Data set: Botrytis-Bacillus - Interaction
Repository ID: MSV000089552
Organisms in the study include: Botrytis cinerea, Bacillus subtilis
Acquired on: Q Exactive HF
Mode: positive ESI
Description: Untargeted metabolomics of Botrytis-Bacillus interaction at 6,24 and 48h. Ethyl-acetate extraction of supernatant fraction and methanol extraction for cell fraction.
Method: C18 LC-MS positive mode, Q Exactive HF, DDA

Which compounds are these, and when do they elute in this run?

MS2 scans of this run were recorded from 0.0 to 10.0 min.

add_spectrum(spectrum=1, precursor=199.1079, precursor_charge="1+", msms=[(61.029,58,"C2H5O2+ loss of C7H10N2O"),(70.066,404,"C4H8N+ loss of C5H7NO3"),(72.045,59,"C3H6NO+ loss of C6H9NO2"),(72.081,50,"C4H10N+ loss of C5H5NO3"),(74.097,999,"C4H12N+ loss of C5H3NO3"),(83.086,86,"C6H11+ loss of C3H4N2O3"),(84.081,97,"C5H10N+ loss of C4H5NO3"),(86.097,138,"C5H12N+ loss of C4H3NO3"),(100.076,337,"C5H10NO+ loss of C4H5NO2"),(109.076,295,"C6H9N2+ loss of C3H6O3"),(110.071,102),(121.076,527,"C7H9N2+ loss of C2H6O3"),(125.071,183,"C6H9N2O+ loss of C3H6O2"),(130.982,122),(133.076,75,"C8H9N2+ loss of CH6O3"),(135.092,390,"C8H11N2+ loss of CH2O2 + H2O"),(137.071,100,"C7H9N2O+ loss of C2H6O2"),(144.998,254),(145.076,54,"C9H9N2+ loss of 3 H2O"),(151.087,59,"C8H11N2O+ loss of CH4O2"),(153.102,340,"C8H13N2O+ loss of CH2O2"),(156.077,41),(163.087,771,"C9H11N2O+ loss of 2 H2O"),(181.097,544,"C9H13N2O2+ loss of H2O"),(188.924,57),(199.108,697,"C9H15N2O3+ (precursor)")])
Result: Likely formula C9H14N2O3 ([M+H]+, ion C9H15N2O3+). Likely class: Diazines. Confidence 0.93. RT = 0.42 min.
Structure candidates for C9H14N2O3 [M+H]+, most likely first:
2-Methyl-3-(2',3',4'-trihydroxybutyl)pyrazine, Cc1nccnc1CC(O)C(O)CO 0.26
4-(6-methylpyrazin-2-yl)butane-1,2,3-triol, Cc1cncc(CC(O)C(O)CO)n1 0.22
none of these 0.52

add_spectrum(spectrum=2, precursor=358.1973, precursor_charge="1+", msms=[(70.066,999,"C4H8N+"),(72.081,141,"C4H10N+"),(84.045,104,"C4H6NO+"),(84.081,123,"C5H10N+"),(86.097,370,"C5H12N+"),(102.056,64,"C4H8NO2+"),(118.086,45,"C5H12NO2+"),(129.103,122,"C6H13N2O+"),(132.102,110,"C6H14NO2+"),(140.014,52),(181.096,275),(209.092,140,"C10H13N2O3+ loss of C6H15NO3"),(229.156,64,"C11H21N2O3+ loss of C5H7NO3"),(245.113,131),(272.830,54),(303.348,64)])
Result: Likely formula C16H27N3O6 ([M+H]+, ion C16H28N3O6+). Likely class: Carboxylic acids and derivatives. Confidence 0.95. RT = 0.58 min.
Structure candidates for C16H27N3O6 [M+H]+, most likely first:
Pro-Glu-Ile, CCC(C)C(NC(=O)C(CCC(=O)O)NC(=O)C1CCCN1)C(=O)O 0.12
Glu-Ile-Pro, CCC(C)C(NC(=O)C(N)CCC(=O)O)C(=O)N1CCCC1C(=O)O 0.03
none of these 0.85

add_spectrum(spectrum=3, precursor=381.1868, precursor_charge="1+", msms=[(60.045,156,"C2H6NO+"),(69.034,104,"C4H5O+"),(70.066,342,"C4H8N+"),(72.081,262,"C4H10N+"),(74.061,80,"C3H8NO+"),(81.034,72,"C5H5O+"),(84.045,143,"C4H6NO+"),(84.082,267,"C5H10N+"),(85.029,173,"C4H5O2+"),(86.097,907,"C5H12N+"),(97.029,165,"C5H5O2+"),(110.071,163),(114.092,637,"C6H12NO+"),(116.071,128,"C5H10NO2+"),(120.081,114,"C8H10N+"),(122.059,79),(128.107,999,"C7H14NO+"),(129.102,188,"C6H13N2O+"),(130.050,85,"C5H8NO3+"),(132.101,147,"C6H14NO2+"),(136.076,87,"C8H10NO+"),(138.055,82,"C7H8NO2+"),(164.107,119,"C10H14NO+"),(173.128,142,"C8H17N2O2+"),(201.123,198),(210.112,88),(219.133,250),(222.228,203),(230.139,113,"C11H20NO4+ loss of C4H9NO5"),(243.134,105,"C11H19N2O4+ loss of C4H10O5"),(261.143,222),(281.147,73),(297.108,97,"C13H17N2O6+ loss of C2H12O3"),(297.144,794),(327.154,148),(345.166,109,"C15H25N2O7+ loss of 2 H2O")])
Result: Likely formula C15H28N2O9 ([M+H]+, ion C15H29N2O9+). Confidence 0.90. RT = 0.40 min

add_spectrum(spectrum=4, precursor=286.1761, precursor_charge="1+", msms=[(70.066,999,"C4H8N+"),(84.081,48,"C5H10N+"),(86.097,85,"C5H12N+"),(127.087,668,"C6H11N2O+ loss of C7H13NO3"),(155.081,299,"C7H11N2O2+ loss of C6H13NO2"),(188.925,48),(229.154,118,"C11H21N2O3+ loss of C2H3NO")])
Result: Level 3: related to the [M+H]+ ion of diprotin A, CCC(C)C(N)C(=O)N1CCCC1C(=O)NC(C(=O)O)C(C)CC, with -C4H8 (-56.0626 Da). Formula C13H23N3O4, [M+H]+. Treat the relationship as a lead only. RT = 0.54 min

add_spectrum(spectrum=5, precursor=451.1827, precursor_charge="1+", msms=[(60.071,47),(70.066,132,"C4H8N+"),(86.097,72,"C5H12N+"),(116.071,334,"C5H10NO2+"),(136.076,999,"C8H10NO+"),(224.022,155)])
Result: The ion is C20H27N4O8+. Confidence 0.91. RT = 0.78 min

add_spectrum(spectrum=6, precursor=447.2607, precursor_charge="1+", msms=[(70.066,999,"C4H8N+"),(72.081,49,"C4H10N+"),(86.097,351,"C5H12N+"),(89.073,42),(120.081,105,"C8H10N+"),(136.077,58,"C8H10NO+"),(224.117,141),(228.809,47),(260.259,50),(263.139,406,"C14H19N2O3+ loss of C9H16N2O2"),(297.917,56)])
Result: Likely formula C23H34N4O5 ([M+H]+, ion C23H35N4O5+). Likely class: Polypeptides. Confidence 0.97. RT = 2.22 min

add_spectrum(spectrum=7, precursor=261.1445, precursor_charge="1+", msms=[(84.045,442,"C4H6NO+ loss of C7H15NO4"),(84.081,78,"C5H10N+ loss of C6H11NO5"),(86.097,999,"C5H12N+ loss of C6H9NO5"),(98.985,49),(102.055,122,"C4H8NO2+ loss of C7H13NO3"),(129.066,42,"C5H9N2O2+ loss of C6H12O3"),(132.102,354,"C6H14NO2+ loss of C5H7NO3"),(148.060,64,"C5H10NO4+ loss of C6H11NO"),(197.128,316,"C10H17N2O2+ loss of CH2O2 + H2O"),(243.134,110,"C11H19N2O4+ loss of H2O")])
Result: The ion is C11H21N2O5+. Likely class: Carboxylic acids and derivatives. Confidence 1.00. RT = 0.41 min
